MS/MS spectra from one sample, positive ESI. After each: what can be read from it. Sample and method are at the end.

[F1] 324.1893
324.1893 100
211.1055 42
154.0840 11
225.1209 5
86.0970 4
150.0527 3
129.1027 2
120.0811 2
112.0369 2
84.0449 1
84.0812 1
C14H27N3NaO4+; most likely C14H27N3O4 as [M+Na]+. No structure assigned. Confidence 0.97. RT = 3.5 min.
Annotated peaks: 86.0970 C5H12N+; 112.0369 C3H7NNaO2+; 120.0811 C8H10N+; 129.1027 C6H13N2O+ loss of C8H14NNaO3; 150.0527 C6H9NNaO2+ loss of C8H18N2O2; 154.0840 C6H13NNaO2+ loss of C8H14N2O2; 211.1055 C8H16N2NaO3+ loss of C6H11NO; 225.1209 C9H18N2NaO3+ loss of C5H9NO; 324.1893 C14H27N3NaO4+ precursor

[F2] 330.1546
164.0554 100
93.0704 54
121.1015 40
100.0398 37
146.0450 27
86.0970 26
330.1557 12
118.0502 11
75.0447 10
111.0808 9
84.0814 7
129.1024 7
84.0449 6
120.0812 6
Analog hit: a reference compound | CC(=CCNC(CCC(=O)O)C(=O)O)CCC=C(C)C(=O)O | [M+H]+ | delta +15.9949 | +O. Ion C15H24NO7+, neutral C15H23NO7. Reads as an extra oxygen (hydroxylated or oxidized form). The scaffold is a hypothesis. RT = 3.5 min.
Annotated peaks: 75.0447 C3H7O2+; 84.0449 C4H6NO+; 93.0704 C7H9+; 100.0398 C4H6NO2+; 111.0808 C7H11O+; 118.0502 C4H8NO3+; 121.1015 C9H13+; 146.0450 C5H8NO4+ loss of C10H16O3; 164.0554 C5H10NO5+ loss of C10H14O2; 330.1557 C15H24NO7+ precursor

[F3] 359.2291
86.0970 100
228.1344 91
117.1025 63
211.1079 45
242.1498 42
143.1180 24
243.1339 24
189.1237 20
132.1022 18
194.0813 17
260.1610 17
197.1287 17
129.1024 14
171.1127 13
C16H31N4O5+; most likely C16H30N4O5 as [M+H]+. No structure assigned. Confidence 0.95. RT = 3.5 min.
Annotated peaks: 86.0970 C5H12N+; 117.1025 C5H13N2O+; 129.1024 C6H13N2O+; 132.1022 C6H14NO2+; 143.1180 C7H15N2O+; 171.1127 C8H15N2O2+ loss of C8H16N2O3; 189.1237 C8H17N2O3+ loss of C8H14N2O2; 194.0813 C10H12NO3+ loss of C6H19N3O2; 197.1287 C10H17N2O2+ loss of C6H14N2O3; 211.1079 C10H15N2O3+ loss of C6H16N2O2; 228.1344 C10H18N3O3+ loss of C6H13NO2; 242.1498 C11H20N3O3+ loss of C5H11NO2; 243.1339 C11H19N2O4+ loss of C5H12N2O; 260.1610 C11H22N3O4+ loss of C5H9NO

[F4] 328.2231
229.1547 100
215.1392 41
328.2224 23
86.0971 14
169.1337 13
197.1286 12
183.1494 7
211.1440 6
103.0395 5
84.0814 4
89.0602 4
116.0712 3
C16H30N3O4+; most likely C16H29N3O4 as [M+H]+. No structure assigned. Confidence 0.96. RT = 3.6 min.
Annotated peaks: 84.0814 C5H10N+; 86.0971 C5H12N+; 103.0395 C4H7O3+; 169.1337 C9H17N2O+ loss of C7H13NO3; 183.1494 C10H19N2O+ loss of C6H11NO3; 197.1286 C10H17N2O2+ loss of C6H13NO2; 211.1440 C11H19N2O2+ loss of C5H11NO2; 215.1392 C10H19N2O3+ loss of C6H11NO; 229.1547 C11H21N2O3+ loss of C5H9NO; 328.2224 C16H30N3O4+ precursor
Candidates for C16H29N3O4 [M+H]+, with the chance of each: 0.50 Diprotin B, CC(C)CC(NC(=O)C1CCCN1C(=O)C(N)C(C)C)C(=O)O; 0.31 CCC(C)C(NC(=O)C1CCCN1C(=O)C(N)C(C)C)C(=O)O; 0.19 none of these

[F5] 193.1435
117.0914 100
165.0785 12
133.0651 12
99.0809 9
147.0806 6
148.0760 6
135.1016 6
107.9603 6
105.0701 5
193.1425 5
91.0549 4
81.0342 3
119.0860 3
C9H21O4+; most likely C9H20O4 as [M+H]+. No structure assigned. Confidence 0.95. RT = 3.6 min.
Annotated peaks: 99.0809 C6H11O+ loss of C3H10O3; 105.0701 C8H9+ loss of CH12O4; 117.0914 C6H13O2+ loss of C3H8O2; 135.1016 C6H15O3+ loss of C3H6O; 193.1425 C9H21O4+ precursor

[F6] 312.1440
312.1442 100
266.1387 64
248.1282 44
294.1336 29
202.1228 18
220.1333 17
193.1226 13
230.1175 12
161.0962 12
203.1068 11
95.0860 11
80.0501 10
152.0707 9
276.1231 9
C15H22NO6+; most likely C15H21NO6 as [M+H]+. No structure assigned. Confidence 0.95. RT = 3.6 min.
Annotated peaks: 80.0501 C5H6N+; 95.0860 C7H11+; 152.0707 C8H10NO2+ loss of C7H12O4; 161.0962 C11H13O+ loss of C4H9NO5; 193.1226 C12H17O2+ loss of C3H5NO4; 202.1228 C13H16NO+ loss of C2H6O5; 203.1068 C13H15O2+ loss of C2H7NO4; 220.1333 C13H18NO2+ loss of C2H4O4; 230.1175 C14H16NO2+ loss of CH6O4; 248.1282 C14H18NO3+ loss of CH2O2 + H2O; 266.1387 C14H20NO4+ loss of CH2O2; 276.1231 C15H18NO4+ loss of 2 H2O; 294.1336 C15H20NO5+ loss of H2O; 312.1442 C15H22NO6+ precursor
Candidates for C15H21NO6 [M+H]+, with the chance of each: 0.38 Domoic acid, CC(=CC=CC(C)C(=O)O)C1CNC(C(=O)O)C1CC(=O)O; 0.62 none of these

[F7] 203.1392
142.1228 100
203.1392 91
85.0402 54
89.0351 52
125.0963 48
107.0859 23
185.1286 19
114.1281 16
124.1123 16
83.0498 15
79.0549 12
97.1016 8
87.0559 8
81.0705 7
Composition C9H19N2O3+; not identified further. Confidence 1.00. RT = 3.6 min.
Annotated peaks: 79.0549 C6H7+ loss of C3H12N2O3; 81.0705 C6H9+ loss of C3H10N2O3; 83.0498 C5H7O+ loss of C4H12N2O2; 85.0402 C3H5N2O+ loss of C6H14O2; 87.0559 C3H7N2O+ loss of C6H12O2; 89.0351 C2H5N2O2+ loss of C7H14O; 97.1016 C7H13+ loss of C2H6N2O3; 107.0859 C8H11+ loss of CH8N2O3; 114.1281 C7H16N+ loss of C2H3NO3; 124.1123 C8H14N+ loss of CH5NO3; 125.0963 C8H13O+ loss of CH6N2O2; 142.1228 C8H16NO+ loss of CH3NO2; 185.1286 C9H17N2O2+ loss of H2O; 203.1392 C9H19N2O3+ precursor

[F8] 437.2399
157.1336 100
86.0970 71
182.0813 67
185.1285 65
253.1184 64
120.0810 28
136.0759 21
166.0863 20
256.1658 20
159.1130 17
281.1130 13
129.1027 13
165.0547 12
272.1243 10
C21H33N4O6+; most likely C21H32N4O6 as [M+H]+. No structure assigned. Confidence 0.98. RT = 3.6 min.
Annotated peaks: 86.0970 C5H12N+; 120.0810 C8H10N+; 129.1027 C6H13N2O+; 136.0759 C8H10NO+; 157.1336 C8H17N2O+; 159.1130 C7H15N2O2+; 165.0547 C9H9O3+; 166.0863 C9H12NO2+; 182.0813 C9H12NO3+; 185.1285 C9H17N2O2+; 253.1184 C12H17N2O4+ loss of C9H16N2O2; 256.1658 C12H22N3O3+ loss of C9H11NO3; 272.1243 C11H18N3O5+ loss of C10H15NO; 281.1130 C13H17N2O5+ loss of C8H16N2O

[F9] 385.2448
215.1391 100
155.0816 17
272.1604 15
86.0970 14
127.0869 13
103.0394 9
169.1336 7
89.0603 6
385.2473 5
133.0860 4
C18H33N4O5+; most likely C18H32N4O5 as [M+H]+. No structure assigned. Confidence 0.99. RT = 3.6 min.
Annotated peaks: 86.0970 C5H12N+; 103.0394 C4H7O3+; 127.0869 C6H11N2O+; 155.0816 C7H11N2O2+; 169.1336 C9H17N2O+; 215.1391 C10H19N2O3+ loss of C8H14N2O2; 272.1604 C12H22N3O4+ loss of C6H11NO; 385.2473 C18H33N4O5+ precursor
Candidates for C18H32N4O5 [M+H]+, with the chance of each: 0.11 CCC(C)C(N)C(=O)NCC(=O)N1CCCC1C(=O)NC(C(=O)O)C(C)C (in silico); 0.11 CC(C)CC(N)C(=O)NCC(=O)N1CCCC1C(=O)NC(C(=O)O)C(C)C (in silico); 0.78 none of these

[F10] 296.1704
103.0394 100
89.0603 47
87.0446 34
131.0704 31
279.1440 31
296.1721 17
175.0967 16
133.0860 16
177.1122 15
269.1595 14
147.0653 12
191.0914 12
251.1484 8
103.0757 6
Composition C12H26NO7+; not identified further. Confidence 0.91. RT = 3.7 min.
Annotated peaks: 87.0446 C4H7O2+; 89.0603 C4H9O2+; 103.0394 C4H7O3+ loss of C8H19NO4; 103.0757 C5H11O2+ loss of C7H15NO5; 131.0704 C6H11O3+ loss of C6H15NO4; 133.0860 C6H13O3+ loss of C6H13NO4; 147.0653 C6H11O4+ loss of C6H15NO3; 175.0967 C8H15O4+ loss of C4H11NO3; 177.1122 C8H17O4+ loss of C4H9NO3; 191.0914 C8H15O5+ loss of C4H11NO2; 269.1595 C11H25O7+ loss of HCN; 279.1440 C12H23O7+ loss of NH3; 296.1721 C12H26NO7+ precursor

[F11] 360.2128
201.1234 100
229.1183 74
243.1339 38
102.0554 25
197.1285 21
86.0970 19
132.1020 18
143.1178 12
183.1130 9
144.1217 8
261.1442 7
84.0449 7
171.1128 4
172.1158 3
C16H30N3O6+; most likely C16H29N3O6 as [M+H]+. No structure assigned. Confidence 0.99. RT = 3.7 min.
Annotated peaks: 84.0449 C4H6NO+; 86.0970 C5H12N+; 102.0554 C4H8NO2+; 132.1020 C6H14NO2+; 143.1178 C7H15N2O+; 183.1130 C9H15N2O2+ loss of C7H15NO4; 197.1285 C10H17N2O2+ loss of C6H13NO4; 201.1234 C9H17N2O3+ loss of C7H13NO3; 229.1183 C10H17N2O4+ loss of C6H13NO2; 243.1339 C11H19N2O4+ loss of C5H11NO2; 261.1442 C11H21N2O5+ loss of C5H9NO

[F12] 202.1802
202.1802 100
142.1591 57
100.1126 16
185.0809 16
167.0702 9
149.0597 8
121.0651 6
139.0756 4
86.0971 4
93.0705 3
C11H24NO2+; most likely C11H23NO2 as [M+H]+. No structure assigned. Confidence 0.93. RT = 3.7 min.
Annotated peaks: 86.0971 C5H12N+ loss of C6H12O2; 93.0705 C7H9+ loss of C4H15NO2; 100.1126 C6H14N+ loss of C5H10O2; 142.1591 C9H20N+ loss of C2H4O2; 202.1802 C11H24NO2+ precursor

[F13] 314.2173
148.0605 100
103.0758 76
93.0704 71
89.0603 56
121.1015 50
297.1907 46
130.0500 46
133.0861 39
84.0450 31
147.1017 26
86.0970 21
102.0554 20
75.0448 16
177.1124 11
Composition C13H32NO7+; not identified further. Confidence 0.99. RT = 3.7 min.
Annotated peaks: 75.0448 C3H7O2+; 89.0603 C4H9O2+; 93.0704 C7H9+; 103.0758 C5H11O2+; 121.1015 C9H13+ loss of C4H19NO7; 133.0861 C6H13O3+ loss of C7H19NO4; 147.1017 C7H15O3+ loss of C6H17NO4; 297.1907 C13H29O7+ loss of NH3

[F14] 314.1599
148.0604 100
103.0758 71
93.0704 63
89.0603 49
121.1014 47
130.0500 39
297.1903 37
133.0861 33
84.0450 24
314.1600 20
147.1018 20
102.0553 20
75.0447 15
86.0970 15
[M+H]+ of C15H23NO6; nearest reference CC(=CCNC(CCC(=O)O)C(=O)O)CCC=C(C)C(=O)O, or a close isomer. RT = 3.7 min.
Annotated peaks: 75.0447 C3H7O2+; 84.0450 C4H6NO+; 93.0704 C7H9+; 102.0553 C4H8NO2+; 121.1014 C9H13+ loss of C6H11NO6; 130.0500 C5H8NO3+ loss of C10H16O3; 148.0604 C5H10NO4+ loss of C10H14O2; 314.1600 C15H24NO6+ precursor

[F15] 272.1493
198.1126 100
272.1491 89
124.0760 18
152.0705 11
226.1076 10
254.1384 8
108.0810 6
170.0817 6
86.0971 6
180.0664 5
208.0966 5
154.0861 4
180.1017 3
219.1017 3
C13H22NO5+; most likely C13H21NO5 as [M+H]+. No structure assigned. Confidence 0.84. RT = 3.7 min.
Annotated peaks: 86.0971 C5H12N+ loss of C8H10O5; 108.0810 C7H10N+ loss of C6H12O5; 124.0760 C7H10NO+ loss of C6H12O4; 152.0705 C8H10NO2+ loss of C5H12O3; 170.0817 C8H12NO3+ loss of C5H10O2; 198.1126 C10H16NO3+ loss of C3H6O2; 208.0966 C11H14NO3+ loss of C2H8O2; 226.1076 C11H16NO4+ loss of C2H6O; 254.1384 C13H20NO4+ loss of H2O; 272.1491 C13H22NO5+ precursor

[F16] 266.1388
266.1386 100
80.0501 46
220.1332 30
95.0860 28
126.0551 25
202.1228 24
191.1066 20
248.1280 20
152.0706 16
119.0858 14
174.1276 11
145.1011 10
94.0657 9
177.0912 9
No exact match. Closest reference: 3-Pyrrolidineacetic acid, 2-carboxy-4-[(1Z,3E,5R)-5-carboxy-1-methyl-1,3-hexadien-1-yl]-, (2S,3S,4S)-, CC(=CC=CC(C)C(=O)O)C1CNC(C(=O)O)C1CC(=O)O ([M+H]+ 312.1442), shifted by -46.0055 (-CH2O2). So [M+H]+ of C14H19NO4. The link is tentative. RT = 3.7 min.
Annotated peaks: 80.0501 C5H6N+ loss of C9H14O4; 94.0657 C6H8N+ loss of C8H12O4; 95.0860 C7H11+ loss of C7H9NO4; 119.0858 C9H11+ loss of C5H9NO4; 126.0551 C6H8NO2+ loss of C8H12O2; 145.1011 C11H13+ loss of C3H7NO4; 152.0706 C8H10NO2+ loss of C6H10O2; 174.1276 C12H16N+ loss of C2H4O4; 191.1066 C12H15O2+ loss of C2H5NO2; 202.1228 C13H16NO+ loss of CH2O2 + H2O; 220.1332 C13H18NO2+ loss of CH2O2; 248.1280 C14H18NO3+ loss of H2O; 266.1386 C14H20NO4+ precursor

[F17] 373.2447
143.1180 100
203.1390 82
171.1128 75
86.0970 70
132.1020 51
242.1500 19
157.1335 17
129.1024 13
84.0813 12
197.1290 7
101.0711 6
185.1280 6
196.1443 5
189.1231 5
C17H33N4O5+; most likely C17H32N4O5 as [M+H]+. No structure assigned. Confidence 0.94. RT = 3.8 min.
Annotated peaks: 84.0813 C5H10N+; 86.0970 C5H12N+; 101.0711 C4H9N2O+; 129.1024 C6H13N2O+; 132.1020 C6H14NO2+; 143.1180 C7H15N2O+; 157.1335 C8H17N2O+; 171.1128 C8H15N2O2+; 185.1280 C9H17N2O2+ loss of C8H16N2O3; 189.1231 C8H17N2O3+ loss of C9H16N2O2; 196.1443 C10H18N3O+ loss of C7H15NO4; 197.1290 C10H17N2O2+ loss of C7H16N2O3; 203.1390 C9H19N2O3+ loss of C8H14N2O2; 242.1500 C11H20N3O3+ loss of C6H13NO2

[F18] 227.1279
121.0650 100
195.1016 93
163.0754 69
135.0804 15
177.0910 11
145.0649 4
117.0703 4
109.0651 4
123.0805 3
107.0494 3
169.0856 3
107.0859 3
C12H19O4+; most likely C12H18O4 as [M+H]+. No structure assigned. Confidence 0.98. RT = 3.8 min.
Annotated peaks: 121.0650 C8H9O+ loss of C4H10O3; 135.0804 C9H11O+ loss of C3H8O3; 145.0649 C10H9O+ loss of C2H10O3; 163.0754 C10H11O2+ loss of C2H8O2; 177.0910 C11H13O2+ loss of CH6O2; 195.1016 C11H15O3+ loss of CH4O

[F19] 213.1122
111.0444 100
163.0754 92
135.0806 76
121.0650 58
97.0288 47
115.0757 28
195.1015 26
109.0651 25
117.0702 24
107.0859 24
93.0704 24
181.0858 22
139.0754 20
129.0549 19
Composition C11H17O4+; not identified further. Confidence 1.00. RT = 3.8 min.
Annotated peaks: 93.0704 C7H9+ loss of C4H8O4; 97.0288 C5H5O2+ loss of C6H12O2; 107.0859 C8H11+ loss of C3H6O4; 109.0651 C7H9O+ loss of C4H8O3; 111.0444 C6H7O2+ loss of C5H10O2; 115.0757 C6H11O2+ loss of C5H6O2; 117.0702 C9H9+ loss of C2H8O4; 121.0650 C8H9O+ loss of C3H8O3; 129.0549 C6H9O3+ loss of C5H8O; 135.0806 C9H11O+ loss of C2H6O3; 139.0754 C8H11O2+ loss of C3H6O2; 163.0754 C10H11O2+ loss of CH6O2; 181.0858 C10H13O3+ loss of CH4O; 195.1015 C11H15O3+ loss of H2O

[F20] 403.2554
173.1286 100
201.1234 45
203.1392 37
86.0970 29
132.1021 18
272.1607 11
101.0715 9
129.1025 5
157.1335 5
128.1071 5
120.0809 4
C18H35N4O6+; most likely C18H34N4O6 as [M+H]+. No structure assigned. Confidence 0.99. RT = 3.8 min.
Annotated peaks: 86.0970 C5H12N+; 101.0715 C4H9N2O+; 128.1071 C7H14NO+; 129.1025 C6H13N2O+; 132.1021 C6H14NO2+; 157.1335 C8H17N2O+; 173.1286 C8H17N2O2+; 201.1234 C9H17N2O3+; 203.1392 C9H19N2O3+; 272.1607 C12H22N3O4+ loss of C6H13NO2

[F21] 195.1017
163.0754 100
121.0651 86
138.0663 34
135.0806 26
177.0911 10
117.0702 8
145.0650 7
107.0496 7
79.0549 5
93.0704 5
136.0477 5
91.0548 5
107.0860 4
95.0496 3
Composition C11H15O3+; not identified further. Confidence 1.00. Possibly an in-source product of F19. RT = 3.8 min.
Annotated peaks: 79.0549 C6H7+ loss of C5H8O3; 91.0548 C7H7+ loss of C4H8O3; 93.0704 C7H9+ loss of C4H6O3; 107.0496 C7H7O+ loss of C4H8O2; 117.0702 C9H9+ loss of C2H6O3; 121.0651 C8H9O+ loss of C3H6O2; 135.0806 C9H11O+ loss of C2H4O2; 145.0650 C10H9O+ loss of CH6O2; 163.0754 C10H11O2+ loss of CH4O; 177.0911 C11H13O2+ loss of H2O

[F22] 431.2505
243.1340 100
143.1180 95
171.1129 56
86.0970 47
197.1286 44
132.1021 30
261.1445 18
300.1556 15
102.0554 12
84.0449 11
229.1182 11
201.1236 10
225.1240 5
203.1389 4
C19H35N4O7+; most likely C19H34N4O7 as [M+H]+. No structure assigned. Confidence 0.96. RT = 3.9 min.
Annotated peaks: 84.0449 C4H6NO+; 86.0970 C5H12N+; 102.0554 C4H8NO2+; 132.1021 C6H14NO2+; 143.1180 C7H15N2O+; 171.1129 C8H15N2O2+; 197.1286 C10H17N2O2+; 201.1236 C9H17N2O3+; 203.1389 C9H19N2O3+; 225.1240 C11H17N2O3+; 229.1182 C10H17N2O4+; 243.1340 C11H19N2O4+ loss of C8H16N2O3; 261.1445 C11H21N2O5+ loss of C8H14N2O2; 300.1556 C13H22N3O5+ loss of C6H13NO2

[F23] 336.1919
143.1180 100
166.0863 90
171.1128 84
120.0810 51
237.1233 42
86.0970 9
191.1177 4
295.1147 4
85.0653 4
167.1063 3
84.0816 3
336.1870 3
C17H26N3O4+; most likely C17H25N3O4 as [M+H]+. No structure assigned. Confidence 0.98. RT = 3.9 min.
Annotated peaks: 86.0970 C5H12N+; 120.0810 C8H10N+; 143.1180 C7H15N2O+ loss of C10H11NO3; 166.0863 C9H12NO2+ loss of C8H14N2O2; 171.1128 C8H15N2O2+ loss of C9H11NO2; 191.1177 C11H15N2O+ loss of C6H11NO3; 237.1233 C12H17N2O3+ loss of C5H9NO
Candidates for C17H25N3O4 [M+H]+, with the chance of each: 0.10 Gly-Leu-Phe, CC(C)CC(NC(=O)CN)C(=O)NC(Cc1ccccc1)C(=O)O; 0.05 Leu-Gly-Phe, CC(C)CC(N)C(=O)NCC(=O)NC(Cc1ccccc1)C(=O)O; 0.04 Val-Ala-Phe, CC(NC(=O)C(N)C(C)C)C(=O)NC(Cc1ccccc1)C(=O)O; 0.81 none of these

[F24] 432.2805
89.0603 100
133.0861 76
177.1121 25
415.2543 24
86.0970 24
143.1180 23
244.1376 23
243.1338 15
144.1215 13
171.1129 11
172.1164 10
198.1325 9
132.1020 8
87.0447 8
Composition C18H42NO10+; not identified further. Class: Organooxygen compounds. Confidence 1.00. RT = 3.9 min.
Annotated peaks: 87.0447 C4H7O2+; 89.0603 C4H9O2+; 133.0861 C6H13O3+; 177.1121 C8H17O4+; 415.2543 C18H39O10+ loss of NH3

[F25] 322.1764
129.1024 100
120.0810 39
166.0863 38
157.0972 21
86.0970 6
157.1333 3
C16H24N3O4+; most likely C16H23N3O4 as [M+H]+. No structure assigned. Confidence 1.00. RT = 4.0 min.
Annotated peaks: 86.0970 C5H12N+; 120.0810 C8H10N+; 129.1024 C6H13N2O+ loss of C10H11NO3; 157.0972 C7H13N2O2+ loss of C9H11NO2; 166.0863 C9H12NO2+ loss of C7H12N2O2

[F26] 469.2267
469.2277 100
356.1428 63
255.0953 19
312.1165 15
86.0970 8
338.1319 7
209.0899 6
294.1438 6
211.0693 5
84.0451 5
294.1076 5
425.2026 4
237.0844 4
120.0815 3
C19H34N4NaO8+; most likely C19H34N4O8 as [M+Na]+. No structure assigned. Confidence 0.97. RT = 4.0 min.
Annotated peaks: 84.0451 C4H6NO+; 86.0970 C5H12N+; 120.0815 C8H10N+; 209.0899 C8H14N2NaO3+; 211.0693 C7H12N2NaO4+; 237.0844 C9H14N2NaO4+; 255.0953 C9H16N2NaO5+; 294.1438 C12H21N3NaO4+ loss of C7H13NO4; 312.1165 C11H19N3NaO6+ loss of C8H15NO2; 338.1319 C13H21N3NaO6+ loss of C6H13NO2; 356.1428 C13H23N3NaO7+ loss of C6H11NO; 469.2277 C19H34N4NaO8+ precursor

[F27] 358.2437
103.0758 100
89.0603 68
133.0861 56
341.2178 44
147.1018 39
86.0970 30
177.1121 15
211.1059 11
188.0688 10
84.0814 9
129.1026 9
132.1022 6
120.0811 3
Composition C15H36NO8+; not identified further. Class: Organooxygen compounds. Confidence 0.99. RT = 4.0 min.
Annotated peaks: 89.0603 C4H9O2+; 103.0758 C5H11O2+; 133.0861 C6H13O3+; 147.1018 C7H15O3+; 177.1121 C8H17O4+ loss of C7H19NO4; 341.2178 C15H33O8+ loss of NH3

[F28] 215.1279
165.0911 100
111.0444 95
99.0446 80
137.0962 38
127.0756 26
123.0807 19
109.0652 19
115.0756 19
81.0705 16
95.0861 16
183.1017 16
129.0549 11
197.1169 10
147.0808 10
Composition C11H19O4+; not identified further. Confidence 1.00. RT = 4.0 min.
Annotated peaks: 81.0705 C6H9+ loss of C5H10O4; 95.0861 C7H11+ loss of C4H8O4; 99.0446 C5H7O2+ loss of C6H12O2; 109.0652 C7H9O+ loss of C4H10O3; 111.0444 C6H7O2+ loss of C5H12O2; 115.0756 C6H11O2+ loss of C5H8O2; 123.0807 C8H11O+ loss of C3H8O3; 127.0756 C7H11O2+ loss of C4H8O2; 129.0549 C6H9O3+ loss of C5H10O; 137.0962 C9H13O+ loss of C2H6O3; 147.0808 C10H11O+ loss of CH8O3; 165.0911 C10H13O2+ loss of CH6O2; 183.1017 C10H15O3+ loss of CH4O; 197.1169 C11H17O3+ loss of H2O

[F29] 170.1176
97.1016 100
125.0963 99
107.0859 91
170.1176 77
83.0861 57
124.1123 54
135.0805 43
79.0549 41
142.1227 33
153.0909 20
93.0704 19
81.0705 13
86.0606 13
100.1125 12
Composition C9H16NO2+; not identified further. Confidence 1.00. RT = 4.1 min.
Annotated peaks: 79.0549 C6H7+ loss of C3H9NO2; 81.0705 C6H9+ loss of C3H7NO2; 83.0861 C6H11+ loss of C3H5NO2; 86.0606 C4H8NO+ loss of C5H8O; 93.0704 C7H9+ loss of C2H7NO2; 97.1016 C7H13+ loss of C2H3NO2; 100.1125 C6H14N+ loss of C3H2O2; 107.0859 C8H11+ loss of CH5NO2; 124.1123 C8H14N+ loss of CH2O2; 125.0963 C8H13O+ loss of CH3NO; 135.0805 C9H11O+ loss of H2O + NH3; 142.1227 C8H16NO+ loss of CO; 153.0909 C9H13O2+ loss of NH3; 170.1176 C9H16NO2+ precursor

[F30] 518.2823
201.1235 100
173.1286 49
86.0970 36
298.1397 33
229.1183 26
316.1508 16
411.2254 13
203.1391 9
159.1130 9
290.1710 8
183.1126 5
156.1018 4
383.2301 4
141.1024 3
C22H40N5O9+; most likely C22H39N5O9 as [M+H]+. No structure assigned. Confidence 0.98. RT = 4.1 min.
Annotated peaks: 86.0970 C5H12N+; 156.1018 C8H14NO2+; 159.1130 C7H15N2O2+; 173.1286 C8H17N2O2+; 183.1126 C9H15N2O2+; 201.1235 C9H17N2O3+; 203.1391 C9H19N2O3+; 229.1183 C10H17N2O4+; 290.1710 C12H24N3O5+; 298.1397 C13H20N3O5+; 316.1508 C13H22N3O6+; 411.2254 C19H31N4O6+ loss of C3H9NO3

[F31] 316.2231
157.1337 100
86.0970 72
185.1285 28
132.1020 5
C15H30N3O4+; most likely C15H29N3O4 as [M+H]+. No structure assigned. Confidence 1.00. RT = 4.1 min.
Annotated peaks: 86.0970 C5H12N+; 132.1020 C6H14NO2+ loss of C9H16N2O2; 157.1337 C8H17N2O+ loss of C7H13NO3; 185.1285 C9H17N2O2+ loss of C6H13NO2
Candidates for C15H29N3O4 [M+H]+, with the chance of each: 0.08 Ala-Ile-Ile, CCC(C)C(NC(=O)C(NC(=O)C(C)N)C(C)CC)C(=O)O; 0.06 Ala-Ile-Leu, CCC(C)C(NC(=O)C(C)N)C(=O)NC(CC(C)C)C(=O)O; 0.05 Ala-Leu-Ile, CCC(C)C(NC(=O)C(CC(C)C)NC(=O)C(C)N)C(=O)O; 0.03 Ala-Leu-Leu, CC(C)CC(NC(=O)C(CC(C)C)NC(=O)C(C)N)C(=O)O; 0.78 none of these

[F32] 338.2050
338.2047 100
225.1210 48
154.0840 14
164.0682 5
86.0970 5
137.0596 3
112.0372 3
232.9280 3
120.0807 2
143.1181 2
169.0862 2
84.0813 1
C15H29N3NaO4+; most likely C15H29N3O4 as [M+Na]+. No structure assigned. Confidence 0.95. RT = 4.1 min.
Annotated peaks: 86.0970 C5H12N+; 112.0372 C3H7NNaO2+; 120.0807 C8H10N+; 137.0596 C8H9O2+; 154.0840 C6H13NNaO2+ loss of C9H16N2O2; 164.0682 C7H11NNaO2+ loss of C8H18N2O2; 225.1210 C9H18N2NaO3+ loss of C6H11NO; 338.2047 C15H29N3NaO4+ precursor

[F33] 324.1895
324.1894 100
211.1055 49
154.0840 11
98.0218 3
C14H27N3NaO4+; most likely C14H27N3O4 as [M+Na]+. No structure assigned. Confidence 0.95. RT = 4.2 min.
Annotated peaks: 98.0218 C2H5NNaO2+; 154.0840 C6H13NNaO2+ loss of C8H14N2O2; 211.1055 C8H16N2NaO3+ loss of C6H11NO; 324.1894 C14H27N3NaO4+ precursor

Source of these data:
Species: Pseudo-nitzschia australis
MS platform: Q Exactive
Extract: 20% methanol
Material: cell extract
Method: Q Exactive, positive mode, top5 DDA
Data set: Pseudonitzschia Cell Extracts 191228
Tags: Pseudo-Nitzschia, Metabolomics, GNPS
